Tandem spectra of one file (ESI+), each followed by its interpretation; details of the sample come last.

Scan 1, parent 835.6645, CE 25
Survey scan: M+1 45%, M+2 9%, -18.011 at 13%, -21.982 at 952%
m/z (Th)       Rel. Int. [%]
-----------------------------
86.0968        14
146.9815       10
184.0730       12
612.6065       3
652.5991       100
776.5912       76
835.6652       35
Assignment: Lipid SM 42:2;O2 (C47H93N2O6P, [M+Na]+); chains and positions are not fixed. (p = 0.95). tR 12.1 min.
Fragment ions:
86.0968 = C5H12N+
146.9815 = C2H5NaO4P+
652.5991 = C42H79NNaO2+
776.5912 = C44H84NNaO6P+ (C3H9N lost)
835.6652 = precursor

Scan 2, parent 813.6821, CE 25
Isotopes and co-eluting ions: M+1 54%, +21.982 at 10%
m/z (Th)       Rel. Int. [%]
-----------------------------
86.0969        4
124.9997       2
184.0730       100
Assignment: C47H94N2O6P+; most likely C47H93N2O6P as [M+H]+. No structure assigned. (p = 0.99). tR 12.2 min.
Fragment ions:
184.0730 = C5H15NO4P+

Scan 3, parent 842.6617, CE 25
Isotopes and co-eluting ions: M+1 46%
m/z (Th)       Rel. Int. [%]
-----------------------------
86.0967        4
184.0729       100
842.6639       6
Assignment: C48H93NO8P+; most likely C48H92NO8P as [M+H]+. No structure assigned. (p = 1.00). tR 12.1 min.
Fragment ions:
86.0967 = C5H12N+
184.0729 = C5H15NO4P+
842.6639 = precursor

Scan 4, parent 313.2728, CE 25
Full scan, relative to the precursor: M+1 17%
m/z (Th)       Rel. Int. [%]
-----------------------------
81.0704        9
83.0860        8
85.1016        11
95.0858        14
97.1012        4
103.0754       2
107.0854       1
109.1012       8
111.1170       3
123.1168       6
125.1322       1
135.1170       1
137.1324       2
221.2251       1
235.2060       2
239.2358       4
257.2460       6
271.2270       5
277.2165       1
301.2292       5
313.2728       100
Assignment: Composition C19H37O3+; not identified further. Class: Glycerolipids. Possibly formed in the source. (p = 1.00). tR 12.2 min.
Fragment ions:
81.0704 = C6H9+
83.0860 = C6H11+
85.1016 = C6H13+
95.0858 = C7H11+
97.1012 = C7H13+
103.0754 = C5H11O2+
107.0854 = C8H11+
109.1012 = C8H13+
111.1170 = C8H15+
123.1168 = C9H15+
125.1322 = C9H17+
135.1170 = C10H15+
137.1324 = C10H17+
235.2060 = C16H27O+ (C3H10O2 lost)
271.2270 = C16H31O3+ (C3H6 lost)
313.2728 = precursor

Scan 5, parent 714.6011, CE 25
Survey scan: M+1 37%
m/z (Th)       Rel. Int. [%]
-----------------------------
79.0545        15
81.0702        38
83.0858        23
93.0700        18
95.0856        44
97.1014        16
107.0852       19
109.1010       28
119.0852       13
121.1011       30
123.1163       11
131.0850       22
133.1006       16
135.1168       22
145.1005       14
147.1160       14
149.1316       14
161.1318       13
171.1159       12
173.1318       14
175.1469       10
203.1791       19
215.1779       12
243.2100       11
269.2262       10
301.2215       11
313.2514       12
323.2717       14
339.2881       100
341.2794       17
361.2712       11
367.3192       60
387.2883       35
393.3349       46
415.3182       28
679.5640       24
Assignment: Lipid: DG 42:6 (C45H76O5, [M+NH4]+). Sum composition; the individual chains are not resolved. tR 12.1 min.
Fragment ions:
79.0545 = C6H7+
81.0702 = C6H9+
83.0858 = C6H11+
93.0700 = C7H9+
95.0856 = C7H11+
97.1014 = C7H13+
107.0852 = C8H11+
109.1010 = C8H13+
119.0852 = C9H11+
121.1011 = C9H13+
123.1163 = C9H15+
131.0850 = C10H11+
133.1006 = C10H13+
135.1168 = C10H15+
145.1005 = C11H13+
161.1318 = C12H17+
173.1318 = C13H17+
203.1791 = C15H23+
243.2100 = C18H27+
269.2262 = C20H29+
387.2883 = C25H39O3+
679.5640 = C45H75O4+ (H2O + NH3 lost)

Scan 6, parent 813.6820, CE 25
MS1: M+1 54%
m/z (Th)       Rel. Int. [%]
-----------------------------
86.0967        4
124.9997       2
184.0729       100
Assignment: C47H94N2O6P+; most likely C47H93N2O6P as [M+H]+. No structure assigned. (p = 0.99). tR 12.0 min.
Fragment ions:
86.0967 = C5H12N+
184.0729 = C5H15NO4P+

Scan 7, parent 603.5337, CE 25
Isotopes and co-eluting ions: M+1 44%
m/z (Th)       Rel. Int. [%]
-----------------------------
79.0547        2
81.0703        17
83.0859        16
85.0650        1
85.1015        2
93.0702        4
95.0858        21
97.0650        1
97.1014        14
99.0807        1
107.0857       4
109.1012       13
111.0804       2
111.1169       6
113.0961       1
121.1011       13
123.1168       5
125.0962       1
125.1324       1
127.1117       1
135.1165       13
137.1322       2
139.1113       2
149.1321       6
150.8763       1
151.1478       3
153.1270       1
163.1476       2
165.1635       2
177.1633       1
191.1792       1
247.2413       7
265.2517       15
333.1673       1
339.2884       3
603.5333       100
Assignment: Composition C39H71O4+; not identified further. Class: Glycerolipids. (p = 1.00). tR 12.0 min.
Fragment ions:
79.0547 = C6H7+
81.0703 = C6H9+
83.0859 = C6H11+
85.0650 = C5H9O+
85.1015 = C6H13+
93.0702 = C7H9+
95.0858 = C7H11+
97.0650 = C6H9O+
97.1014 = C7H13+
99.0807 = C6H11O+
107.0857 = C8H11+
109.1012 = C8H13+
111.0804 = C7H11O+
111.1169 = C8H15+
121.1011 = C9H13+
123.1168 = C9H15+
125.0962 = C8H13O+
125.1324 = C9H17+
135.1165 = C10H15+
137.1322 = C10H17+
139.1113 = C9H15O+
149.1321 = C11H17+
151.1478 = C11H19+
153.1270 = C10H17O+
163.1476 = C12H19+
165.1635 = C12H21+
177.1633 = C13H21+
191.1792 = C14H23+
247.2413 = C18H31+
339.2884 = C21H39O3+
603.5333 = precursor

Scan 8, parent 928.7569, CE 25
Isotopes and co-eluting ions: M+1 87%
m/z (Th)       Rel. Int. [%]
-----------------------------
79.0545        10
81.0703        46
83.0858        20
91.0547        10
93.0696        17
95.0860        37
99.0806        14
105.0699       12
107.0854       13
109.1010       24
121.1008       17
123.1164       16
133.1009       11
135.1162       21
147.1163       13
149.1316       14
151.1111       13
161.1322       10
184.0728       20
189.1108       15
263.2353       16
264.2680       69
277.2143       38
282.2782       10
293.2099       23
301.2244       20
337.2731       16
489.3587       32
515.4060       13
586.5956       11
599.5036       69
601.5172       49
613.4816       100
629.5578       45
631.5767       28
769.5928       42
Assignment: Composition C57H102NO8+; not identified further. (p = 0.91). tR 12.1 min.
Fragment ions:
79.0545 = C6H7+
81.0703 = C6H9+
83.0858 = C6H11+
91.0547 = C7H7+
93.0696 = C7H9+
95.0860 = C7H11+
99.0806 = C6H11O+
105.0699 = C8H9+
107.0854 = C8H11+
109.1010 = C8H13+
121.1008 = C9H13+
123.1164 = C9H15+
133.1009 = C10H13+
135.1162 = C10H15+
147.1163 = C11H15+
151.1111 = C10H15O+
161.1322 = C12H17+
184.0728 = C9H12O4+•
264.2680 = C18H34N+
337.2731 = C21H37O3+
489.3587 = C30H49O5+
586.5956 = C40H76NO+
599.5036 = C39H67O4+
601.5172 = C39H69O4+
613.4816 = C39H65O5+

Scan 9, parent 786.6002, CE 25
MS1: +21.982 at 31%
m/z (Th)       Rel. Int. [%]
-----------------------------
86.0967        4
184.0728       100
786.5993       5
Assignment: Composition C44H85NO8P+; not identified further. (p = 1.00). tR 12.0 min.
Fragment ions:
184.0728 = C5H15NO4P+
786.5993 = precursor

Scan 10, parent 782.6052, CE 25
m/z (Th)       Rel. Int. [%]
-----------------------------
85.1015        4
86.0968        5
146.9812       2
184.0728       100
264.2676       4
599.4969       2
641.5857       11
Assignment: Composition C45H85NO7P+; not identified further. (p = 0.91). tR 12.1 min.
Fragment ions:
85.1015 = C6H13+
86.0968 = C5H12N+
184.0728 = C5H15NO4P+
641.5857 = C43H77O3+

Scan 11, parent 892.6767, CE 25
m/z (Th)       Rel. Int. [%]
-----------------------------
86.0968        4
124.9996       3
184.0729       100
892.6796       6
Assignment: Fragments are those of a phosphatidylcholine. Mass fits PC 44:5, C52H94NO8P, as [M+H]+. Only the total of carbons and double bonds is known. tR 12.1 min.
Fragment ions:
86.0968 = C5H12N+
184.0729 = C5H15NO4P+
892.6796 = precursor

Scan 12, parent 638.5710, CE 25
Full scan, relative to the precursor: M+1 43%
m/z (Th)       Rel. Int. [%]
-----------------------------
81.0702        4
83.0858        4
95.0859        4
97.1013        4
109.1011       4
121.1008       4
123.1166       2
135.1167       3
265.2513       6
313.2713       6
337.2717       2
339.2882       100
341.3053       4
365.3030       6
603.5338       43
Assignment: [M+NH4]+ of DG 18:1_18:1, C39H72O5 (rule-based lipid annotation). Double-bond positions are not determined. tR 12.1 min.
Fragment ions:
95.0859 = C7H11+
603.5338 = C39H71O4+ (H2O + NH3 lost)

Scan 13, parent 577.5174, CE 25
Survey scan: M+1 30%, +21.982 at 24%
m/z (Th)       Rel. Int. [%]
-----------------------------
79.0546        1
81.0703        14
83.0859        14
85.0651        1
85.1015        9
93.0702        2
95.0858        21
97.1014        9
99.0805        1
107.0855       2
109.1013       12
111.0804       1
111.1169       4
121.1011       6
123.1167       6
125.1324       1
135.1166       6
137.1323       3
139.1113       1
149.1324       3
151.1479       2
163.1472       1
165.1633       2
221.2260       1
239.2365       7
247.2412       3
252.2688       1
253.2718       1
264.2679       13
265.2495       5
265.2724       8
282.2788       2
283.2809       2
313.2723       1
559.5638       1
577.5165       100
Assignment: Composition C37H69O4+; not identified further. Class: Glycerolipids. (p = 1.00). tR 12.0 min.
Fragment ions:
79.0546 = C6H7+
81.0703 = C6H9+
83.0859 = C6H11+
85.0651 = C5H9O+
85.1015 = C6H13+
93.0702 = C7H9+
95.0858 = C7H11+
97.1014 = C7H13+
107.0855 = C8H11+
109.1013 = C8H13+
111.1169 = C8H15+
121.1011 = C9H13+
123.1167 = C9H15+
125.1324 = C9H17+
135.1166 = C10H15+
137.1323 = C10H17+
149.1324 = C11H17+
151.1479 = C11H19+
165.1633 = C12H21+
239.2365 = C16H31O+
577.5165 = precursor

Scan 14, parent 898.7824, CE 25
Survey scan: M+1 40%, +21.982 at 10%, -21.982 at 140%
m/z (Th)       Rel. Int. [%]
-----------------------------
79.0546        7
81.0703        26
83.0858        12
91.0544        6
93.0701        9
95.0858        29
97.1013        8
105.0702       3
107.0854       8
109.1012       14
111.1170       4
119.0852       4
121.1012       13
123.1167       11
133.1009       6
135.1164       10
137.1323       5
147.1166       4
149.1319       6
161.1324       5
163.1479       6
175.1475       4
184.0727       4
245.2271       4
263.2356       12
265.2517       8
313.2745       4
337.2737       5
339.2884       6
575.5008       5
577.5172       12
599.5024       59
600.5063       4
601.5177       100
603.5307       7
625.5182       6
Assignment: triacylglycerol; TG 54:5; C57H100O6; [M+NH4]+. tR 12.1 min.
Fragment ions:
79.0546 = C6H7+
81.0703 = C6H9+
83.0858 = C6H11+
91.0544 = C7H7+
93.0701 = C7H9+
95.0858 = C7H11+
97.1013 = C7H13+
107.0854 = C8H11+
109.1012 = C8H13+
119.0852 = C9H11+
121.1012 = C9H13+
123.1167 = C9H15+
133.1009 = C10H13+
135.1164 = C10H15+
137.1323 = C10H17+
147.1166 = C11H15+
149.1319 = C11H17+
161.1324 = C12H17+
163.1479 = C12H19+
245.2271 = C18H29+
337.2737 = C21H37O3+
339.2884 = C21H39O3+
577.5172 = C37H69O4+
599.5024 = C39H67O4+
601.5177 = C39H69O4+
625.5182 = C41H69O4+

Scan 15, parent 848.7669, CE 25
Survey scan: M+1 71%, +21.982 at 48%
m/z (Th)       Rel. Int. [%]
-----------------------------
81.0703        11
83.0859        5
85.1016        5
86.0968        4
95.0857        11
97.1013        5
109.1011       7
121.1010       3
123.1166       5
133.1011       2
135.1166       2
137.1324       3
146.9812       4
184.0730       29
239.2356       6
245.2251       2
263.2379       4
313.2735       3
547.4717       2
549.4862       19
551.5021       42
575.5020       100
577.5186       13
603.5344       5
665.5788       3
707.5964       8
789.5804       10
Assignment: Lipid: TG 50:2 (C53H98O6, [M+NH4]+). tR 12.1 min.
Fragment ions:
81.0703 = C6H9+
83.0859 = C6H11+
85.1016 = C6H13+
95.0857 = C7H11+
97.1013 = C7H13+
109.1011 = C8H13+
123.1166 = C9H15+
263.2379 = C18H31O+
549.4862 = C35H65O4+
551.5021 = C35H67O4+
575.5020 = C37H67O4+
577.5186 = C37H69O4+
603.5344 = C39H71O4+

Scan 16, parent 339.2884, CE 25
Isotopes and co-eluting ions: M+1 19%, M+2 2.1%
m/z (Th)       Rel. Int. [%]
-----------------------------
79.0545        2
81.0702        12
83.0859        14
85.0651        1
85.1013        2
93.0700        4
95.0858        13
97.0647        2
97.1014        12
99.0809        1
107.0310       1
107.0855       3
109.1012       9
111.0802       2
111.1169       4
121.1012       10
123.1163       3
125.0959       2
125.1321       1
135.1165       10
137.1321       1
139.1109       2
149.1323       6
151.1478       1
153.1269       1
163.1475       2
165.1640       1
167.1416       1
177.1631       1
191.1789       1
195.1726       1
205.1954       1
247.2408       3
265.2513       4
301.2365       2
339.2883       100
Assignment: Composition C21H39O3+; not identified further. Possibly formed in the source. (p = 1.00). tR 12.1 min.
Fragment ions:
79.0545 = C6H7+
81.0702 = C6H9+
83.0859 = C6H11+
85.0651 = C5H9O+
85.1013 = C6H13+
93.0700 = C7H9+
95.0858 = C7H11+
97.0647 = C6H9O+
97.1014 = C7H13+
99.0809 = C6H11O+
107.0855 = C8H11+
109.1012 = C8H13+
111.0802 = C7H11O+
111.1169 = C8H15+
121.1012 = C9H13+
123.1163 = C9H15+
125.0959 = C8H13O+
125.1321 = C9H17+
135.1165 = C10H15+
137.1321 = C10H17+
149.1323 = C11H17+
151.1478 = C11H19+
153.1269 = C10H17O+
163.1475 = C12H19+
165.1640 = C12H21+
177.1631 = C13H21+
191.1789 = C14H23+
205.1954 = C15H25+
339.2883 = precursor

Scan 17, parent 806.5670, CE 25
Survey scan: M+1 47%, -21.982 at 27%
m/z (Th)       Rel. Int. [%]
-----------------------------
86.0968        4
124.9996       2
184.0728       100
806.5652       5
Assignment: Lipid PC 38:6 (C46H80NO8P, [M+H]+); chains and positions are not fixed. (p = 0.96). tR 12.1 min.
Fragment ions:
86.0968 = C5H12N+
184.0728 = C5H15NO4P+
806.5652 = precursor

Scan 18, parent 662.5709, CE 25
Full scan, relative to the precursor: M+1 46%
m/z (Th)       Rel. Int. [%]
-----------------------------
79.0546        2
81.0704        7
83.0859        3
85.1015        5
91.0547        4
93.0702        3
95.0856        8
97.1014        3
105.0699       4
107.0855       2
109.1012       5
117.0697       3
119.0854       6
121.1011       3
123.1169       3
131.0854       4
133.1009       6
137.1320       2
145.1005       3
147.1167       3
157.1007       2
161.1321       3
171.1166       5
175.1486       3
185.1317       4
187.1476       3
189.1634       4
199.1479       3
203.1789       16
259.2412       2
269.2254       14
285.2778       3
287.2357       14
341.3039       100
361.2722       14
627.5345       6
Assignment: Head-group and chain ions give diacylglycerol: DG 18:0_20:4, C41H72O5, [M+NH4]+. tR 12.1 min.
Fragment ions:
81.0704 = C6H9+
85.1015 = C6H13+
95.0856 = C7H11+
109.1012 = C8H13+
119.0854 = C9H11+
131.0854 = C10H11+
133.1009 = C10H13+
171.1166 = C13H15+
189.1634 = C14H21+
203.1789 = C15H23+
627.5345 = C41H71O4+ (H2O + NH3 lost)

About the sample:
Source: Mus musculus
Instrument: Thermo Q Exactive Plus Orbitrap
Material: liver
Treatment: 24 h fasting, no NAC
Genotype: wild type
Method: positive mode, reversed phase C18
This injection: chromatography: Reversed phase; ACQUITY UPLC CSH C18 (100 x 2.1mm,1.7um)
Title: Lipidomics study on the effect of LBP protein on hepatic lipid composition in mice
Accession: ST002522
